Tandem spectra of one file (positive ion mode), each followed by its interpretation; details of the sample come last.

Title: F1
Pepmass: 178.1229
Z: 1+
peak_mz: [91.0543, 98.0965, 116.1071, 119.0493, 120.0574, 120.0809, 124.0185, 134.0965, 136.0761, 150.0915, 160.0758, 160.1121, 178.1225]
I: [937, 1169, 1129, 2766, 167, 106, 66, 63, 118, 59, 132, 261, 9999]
ion: ["C7H7+ loss of C4H9NO", "C6H12N+ loss of C5H4O", null, "C8H7O+ loss of C3H9N", null, null, null, null, "C8H10NO+ loss of C3H6", null, null, "C11H14N+ loss of H2O", "C11H16NO+ (precursor)"]
Interpretation: Composition C11H16NO+; not identified further. It comes off at 0.7 min.

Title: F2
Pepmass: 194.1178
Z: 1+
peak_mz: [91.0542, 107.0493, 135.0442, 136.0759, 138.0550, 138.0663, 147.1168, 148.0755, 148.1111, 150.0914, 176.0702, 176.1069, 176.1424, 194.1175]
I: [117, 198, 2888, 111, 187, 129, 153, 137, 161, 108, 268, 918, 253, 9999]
ion: ["C7H7+", "C7H7O+ loss of C4H9NO", "C8H7O2+ loss of C3H9N", null, "C7H8NO2+ loss of C4H8", null, null, "C9H10NO+ loss of C2H6O", null, null, null, "C11H14NO+ loss of H2O", null, "C11H16NO2+ (precursor)"]
Interpretation: C11H16NO2+; most likely C11H15NO2 as [M+H]+. No structure assigned. It comes off at 0.7 min.
Possible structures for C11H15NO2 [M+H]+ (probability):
2-phenyl-2-(propylamino)acetic acid, CCCNC(C(=O)O)c1ccccc1 13%
2-phenyl-2-(trimethylazaniumyl)acetate, C[N+](C)(C)C(C(=O)[O-])c1ccccc1 7%
none of these 80%

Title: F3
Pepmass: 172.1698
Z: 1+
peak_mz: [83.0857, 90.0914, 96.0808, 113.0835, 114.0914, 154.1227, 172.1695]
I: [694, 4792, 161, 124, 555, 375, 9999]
ion: ["C6H11+ loss of C4H11NO", "C4H12NO+ loss of C6H10", null, null, "C6H12NO+ loss of C4H10", null, "C10H22NO+ (precursor)"]
Interpretation: C10H22NO+; most likely C10H21NO as [M+H]+. No structure assigned. It comes off at 0.7 min.

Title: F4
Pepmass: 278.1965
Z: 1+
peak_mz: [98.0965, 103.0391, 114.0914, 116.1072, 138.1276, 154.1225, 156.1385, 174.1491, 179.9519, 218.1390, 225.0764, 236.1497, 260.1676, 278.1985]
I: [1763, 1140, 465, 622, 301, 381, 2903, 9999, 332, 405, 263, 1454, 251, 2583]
ion: ["C6H12N+", "C4H7O3+", "C6H12NO+", "C6H14NO+", null, null, "C9H18NO+", "C9H20NO2+", null, "C10H20NO4+ loss of C3H8O", null, "C10H22NO5+ loss of C3H6", null, "C13H28NO5+ (precursor)"]
Interpretation: Composition C13H28NO5+; not identified further. Likely class: Carboxylic acids and derivatives. It comes off at 0.7 min.

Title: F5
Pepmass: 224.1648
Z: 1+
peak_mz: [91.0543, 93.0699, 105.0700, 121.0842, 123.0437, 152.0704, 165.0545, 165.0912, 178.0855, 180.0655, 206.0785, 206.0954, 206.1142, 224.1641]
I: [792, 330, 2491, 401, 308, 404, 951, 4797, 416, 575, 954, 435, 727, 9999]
ion: ["C7H7+", "C7H9+", "C8H9+", null, "C7H7O2+", "C8H10NO2+ loss of C5H12", null, "C10H13O2+ loss of C3H9N", null, null, null, null, null, "C13H22NO2+ (precursor)"]
Interpretation: Composition C13H22NO2+; not identified further. It comes off at 0.7 min.

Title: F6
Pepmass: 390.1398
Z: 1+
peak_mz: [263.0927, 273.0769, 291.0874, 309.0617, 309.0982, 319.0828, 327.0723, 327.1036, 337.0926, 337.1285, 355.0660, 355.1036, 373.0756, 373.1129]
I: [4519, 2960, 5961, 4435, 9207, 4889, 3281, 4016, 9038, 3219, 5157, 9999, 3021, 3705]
ion: [null, "C15H13O5+", "C15H15O6+ loss of CH9NO4", "C14H13O8+ loss of C2H11NO2", null, null, "C14H15O9+ loss of C2H9NO", null, "C16H17O8+ loss of 2 H2O + NH3", null, null, "C16H19O9+ loss of H2O + NH3", null, "C16H21O10+ loss of NH3"]
Interpretation: C16H24NO10+; most likely C16H20O10 as [M+NH4]+. No structure assigned. It comes off at 0.7 min.

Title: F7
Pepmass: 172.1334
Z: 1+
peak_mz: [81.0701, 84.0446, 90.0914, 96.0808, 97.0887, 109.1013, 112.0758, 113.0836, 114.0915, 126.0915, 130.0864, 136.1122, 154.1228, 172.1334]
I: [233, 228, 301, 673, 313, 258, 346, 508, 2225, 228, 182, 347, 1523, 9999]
ion: ["C6H9+ loss of C3H9NO2", "C4H6NO+ loss of C5H12O", "C4H12NO+ loss of C5H6O", "C6H10N+ loss of C3H8O2", null, "C8H13+ loss of CH5NO2", "C6H10NO+ loss of C3H8O", null, "C6H12NO+ loss of C3H6O", "C7H12NO+ loss of C2H6O", "C6H12NO2+ loss of C3H6", "C9H14N+ loss of 2 H2O", "C9H16NO+ loss of H2O", "C9H18NO2+ (precursor)"]
Interpretation: Composition C9H18NO2+; not identified further. It comes off at 0.9 min.

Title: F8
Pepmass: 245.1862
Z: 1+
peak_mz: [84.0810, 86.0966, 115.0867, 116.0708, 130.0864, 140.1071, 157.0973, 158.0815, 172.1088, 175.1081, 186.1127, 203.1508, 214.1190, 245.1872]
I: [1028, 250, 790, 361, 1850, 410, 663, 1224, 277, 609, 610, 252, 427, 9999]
ion: ["C5H10N+", "C5H12N+", "C5H11N2O+", "C5H10NO2+", "C6H12NO2+", "C8H14NO+", "C7H13N2O2+ loss of C5H12O", "C7H12NO3+ loss of C5H13N", null, "C7H15N2O3+ loss of C5H10", "C9H16NO3+ loss of C3H9N", null, null, "C12H25N2O3+ (precursor)"]
Interpretation: Best ion formula, uncertain: C12H25N2O3+. Likely class: Carboxylic acids and derivatives. It comes off at 0.9 min.

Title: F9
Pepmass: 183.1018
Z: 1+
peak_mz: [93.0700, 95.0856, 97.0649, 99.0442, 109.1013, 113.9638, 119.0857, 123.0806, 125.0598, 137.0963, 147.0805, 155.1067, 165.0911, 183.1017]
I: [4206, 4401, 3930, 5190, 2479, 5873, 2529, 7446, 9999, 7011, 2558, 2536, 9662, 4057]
ion: ["C7H9+ loss of C3H6O3", "C7H11+ loss of C3H4O3", "C6H9O+ loss of C4H6O2", "C5H7O2+ loss of C5H8O", "C8H13+ loss of C2H2O3", null, "C9H11+ loss of CH2O2 + H2O", null, "C7H9O2+ loss of C3H6O", "C9H13O+ loss of CH2O2", "C10H11O+ loss of 2 H2O", "C9H15O2+ loss of CO", "C10H13O2+ loss of H2O", "C10H15O3+ (precursor)"]
Interpretation: Composition C10H15O3+; not identified further. It comes off at 0.9 min.

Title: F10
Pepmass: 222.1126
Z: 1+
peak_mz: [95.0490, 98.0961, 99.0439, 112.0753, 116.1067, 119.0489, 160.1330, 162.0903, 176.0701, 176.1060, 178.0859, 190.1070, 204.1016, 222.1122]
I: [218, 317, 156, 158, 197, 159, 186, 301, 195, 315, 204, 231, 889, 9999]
ion: ["C6H7O+", "C6H12N+", "C5H7O2+", "C6H10NO+", null, "C8H7O+", null, null, "C10H10NO2+ loss of C2H6O", null, "C10H12NO2+ loss of C2H4O", null, "C12H14NO2+ loss of H2O", "C12H16NO3+ (precursor)"]
Interpretation: Composition C12H16NO3+; not identified further. It comes off at 0.9 min.

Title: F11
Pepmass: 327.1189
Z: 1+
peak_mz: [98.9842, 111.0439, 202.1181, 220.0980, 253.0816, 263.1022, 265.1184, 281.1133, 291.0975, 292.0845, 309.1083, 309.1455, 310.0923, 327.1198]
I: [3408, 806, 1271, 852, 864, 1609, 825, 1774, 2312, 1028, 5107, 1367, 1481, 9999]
ion: [null, "C6H7O2+", null, "C12H14NO3+", "C11H13N2O5+ loss of C3H6O2", "C13H15N2O4+ loss of CH2O2 + H2O", "C13H17N2O4+ loss of CH2O3", "C13H17N2O5+ loss of CH2O2", "C14H15N2O5+ loss of 2 H2O", null, "C14H17N2O6+ loss of H2O", null, "C14H16NO7+ loss of NH3", "C14H19N2O7+ (precursor)"]
Interpretation: Composition C14H19N2O7+; not identified further. It comes off at 1.0 min.

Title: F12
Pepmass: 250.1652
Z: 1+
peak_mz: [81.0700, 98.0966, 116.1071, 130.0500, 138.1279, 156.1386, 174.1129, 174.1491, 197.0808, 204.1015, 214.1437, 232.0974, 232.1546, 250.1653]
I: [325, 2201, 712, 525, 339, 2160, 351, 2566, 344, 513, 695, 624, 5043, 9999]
ion: ["C6H9+", "C6H12N+", "C6H14NO+", "C5H8NO3+", "C9H16N+", "C9H18NO+ loss of C2H6O4", "C8H16NO3+ loss of C3H8O2", "C9H20NO2+ loss of C2H4O3", null, null, "C11H20NO3+ loss of 2 H2O", null, "C11H22NO4+ loss of H2O", "C11H24NO5+ (precursor)"]
Interpretation: C11H24NO5+; most likely C11H23NO5 as [M+H]+. No structure assigned. It comes off at 1.0 min.

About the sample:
Source given for the study: environmental samples
Acquired on: Q Exactive
Study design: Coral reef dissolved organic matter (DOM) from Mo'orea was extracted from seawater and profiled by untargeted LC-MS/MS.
Setting: coral reef, Mo'orea
Material: seawater DOM (PPL extract)
Method: Q Exactive LC-MS/MS, PPL extract
Title: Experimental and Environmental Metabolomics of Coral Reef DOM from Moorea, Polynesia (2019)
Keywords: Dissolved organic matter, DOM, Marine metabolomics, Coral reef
